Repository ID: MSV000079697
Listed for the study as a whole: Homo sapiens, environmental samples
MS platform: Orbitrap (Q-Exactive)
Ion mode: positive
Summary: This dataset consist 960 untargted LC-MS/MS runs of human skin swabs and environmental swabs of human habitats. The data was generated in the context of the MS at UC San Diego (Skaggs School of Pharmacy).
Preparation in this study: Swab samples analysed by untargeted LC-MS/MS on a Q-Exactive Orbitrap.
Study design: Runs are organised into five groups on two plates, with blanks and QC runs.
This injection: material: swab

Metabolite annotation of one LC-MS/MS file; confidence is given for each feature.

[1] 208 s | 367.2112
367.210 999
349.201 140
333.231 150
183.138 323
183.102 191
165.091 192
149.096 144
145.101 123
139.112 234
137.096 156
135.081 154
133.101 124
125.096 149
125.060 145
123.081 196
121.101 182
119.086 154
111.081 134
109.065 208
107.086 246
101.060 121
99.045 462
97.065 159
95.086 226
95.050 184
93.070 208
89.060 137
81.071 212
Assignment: Main product ions: 183.138 C11H19O2+, 107.086 C8H11+, 99.045 C5H7O2+. Best ion formula, uncertain: C20H31O6+. Estimated probability 0.67.

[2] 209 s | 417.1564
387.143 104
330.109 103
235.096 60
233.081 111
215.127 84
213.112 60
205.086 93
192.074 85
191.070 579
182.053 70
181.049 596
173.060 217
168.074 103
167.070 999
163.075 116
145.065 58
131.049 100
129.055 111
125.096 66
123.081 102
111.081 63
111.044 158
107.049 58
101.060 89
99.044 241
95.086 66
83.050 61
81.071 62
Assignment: Assigned ions: 191.070 C11H11O3+, 181.049 C9H9O4+, 167.070 C9H11O3+, 99.044 C5H7O2+. The ion is C22H25O8+. Estimated probability 0.96.

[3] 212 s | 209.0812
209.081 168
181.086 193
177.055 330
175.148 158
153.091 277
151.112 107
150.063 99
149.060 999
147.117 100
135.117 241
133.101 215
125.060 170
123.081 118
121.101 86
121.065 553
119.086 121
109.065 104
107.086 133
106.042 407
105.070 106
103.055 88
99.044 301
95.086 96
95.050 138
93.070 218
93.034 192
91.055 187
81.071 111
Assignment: Fragments: 177.055 C10H9O3+, 149.060 C9H9O2+, 121.065 C8H9O+. The ion is C11H13O4+. Estimated probability 1.00.

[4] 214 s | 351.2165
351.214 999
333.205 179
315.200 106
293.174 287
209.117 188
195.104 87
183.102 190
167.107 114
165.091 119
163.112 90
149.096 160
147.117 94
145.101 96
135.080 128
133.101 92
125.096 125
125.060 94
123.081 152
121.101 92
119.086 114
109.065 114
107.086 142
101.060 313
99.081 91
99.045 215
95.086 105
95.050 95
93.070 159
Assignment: Unassigned.

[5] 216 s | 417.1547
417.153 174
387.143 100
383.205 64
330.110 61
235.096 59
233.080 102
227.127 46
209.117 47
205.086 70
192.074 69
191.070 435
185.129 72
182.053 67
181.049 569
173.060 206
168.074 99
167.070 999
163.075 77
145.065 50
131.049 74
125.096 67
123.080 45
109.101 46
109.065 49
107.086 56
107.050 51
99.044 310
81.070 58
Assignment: Peaks explained: 181.049 C9H9O4+, 167.070 C9H11O3+. The ion is C22H25O8+. Estimated probability 0.96.

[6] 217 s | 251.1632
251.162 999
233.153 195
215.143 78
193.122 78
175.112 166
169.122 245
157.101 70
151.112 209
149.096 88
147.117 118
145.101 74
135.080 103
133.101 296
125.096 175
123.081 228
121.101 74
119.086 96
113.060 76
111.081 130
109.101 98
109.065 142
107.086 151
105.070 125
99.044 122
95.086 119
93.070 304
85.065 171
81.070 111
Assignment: Unassigned.

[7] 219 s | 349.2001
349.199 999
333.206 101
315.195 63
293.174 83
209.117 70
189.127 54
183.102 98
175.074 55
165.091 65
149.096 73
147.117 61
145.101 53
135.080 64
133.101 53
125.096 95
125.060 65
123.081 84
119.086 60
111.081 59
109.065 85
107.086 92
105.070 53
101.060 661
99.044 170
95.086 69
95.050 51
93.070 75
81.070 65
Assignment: Unknown.

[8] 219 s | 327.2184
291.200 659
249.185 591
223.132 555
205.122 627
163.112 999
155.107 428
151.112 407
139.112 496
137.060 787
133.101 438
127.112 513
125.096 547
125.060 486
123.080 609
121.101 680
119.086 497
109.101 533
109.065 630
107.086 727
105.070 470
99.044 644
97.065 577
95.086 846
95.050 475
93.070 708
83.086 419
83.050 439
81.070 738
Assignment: Main product ions: 163.112 C11H15O+, 137.060 C8H9O2+, 95.086 C7H11+. The ion is C18H31O5+. Estimated probability 0.99.

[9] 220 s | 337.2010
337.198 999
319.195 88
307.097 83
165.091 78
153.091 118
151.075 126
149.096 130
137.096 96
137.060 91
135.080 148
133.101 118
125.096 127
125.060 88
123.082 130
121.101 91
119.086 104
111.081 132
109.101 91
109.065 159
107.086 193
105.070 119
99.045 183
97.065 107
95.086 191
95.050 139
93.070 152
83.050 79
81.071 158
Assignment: Unassigned.

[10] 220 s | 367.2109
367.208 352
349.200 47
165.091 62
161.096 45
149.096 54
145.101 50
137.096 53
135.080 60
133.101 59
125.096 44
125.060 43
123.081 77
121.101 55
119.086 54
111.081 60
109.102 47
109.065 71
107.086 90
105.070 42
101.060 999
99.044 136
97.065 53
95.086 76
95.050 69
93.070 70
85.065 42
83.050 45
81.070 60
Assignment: The ion is C20H31O6+. Another ion of the same compound would help confirm this. Estimated probability 0.98.

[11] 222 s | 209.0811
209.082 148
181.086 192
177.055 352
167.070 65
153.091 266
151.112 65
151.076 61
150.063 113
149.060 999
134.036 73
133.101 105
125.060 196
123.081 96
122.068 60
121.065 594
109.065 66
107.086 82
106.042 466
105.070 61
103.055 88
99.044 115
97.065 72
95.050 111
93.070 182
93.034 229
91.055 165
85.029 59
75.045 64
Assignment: Peaks explained: 177.055 C10H9O3+, 153.091 C9H13O2+, 149.060 C9H9O2+, 125.060 C7H9O2+, 121.065 C8H9O+, 93.034 C6H5O+. The ion is C11H13O4+. Estimated probability 1.00.

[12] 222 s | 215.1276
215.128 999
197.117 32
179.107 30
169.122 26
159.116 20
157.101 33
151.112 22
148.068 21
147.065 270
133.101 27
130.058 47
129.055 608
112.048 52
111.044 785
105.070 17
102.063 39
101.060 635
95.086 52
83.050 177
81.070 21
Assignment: Fragment formulas: 129.055 C6H9O3+, 111.044 C6H7O2+, 101.060 C5H9O2+. The ion is C11H19O4+. Estimated probability 1.00.
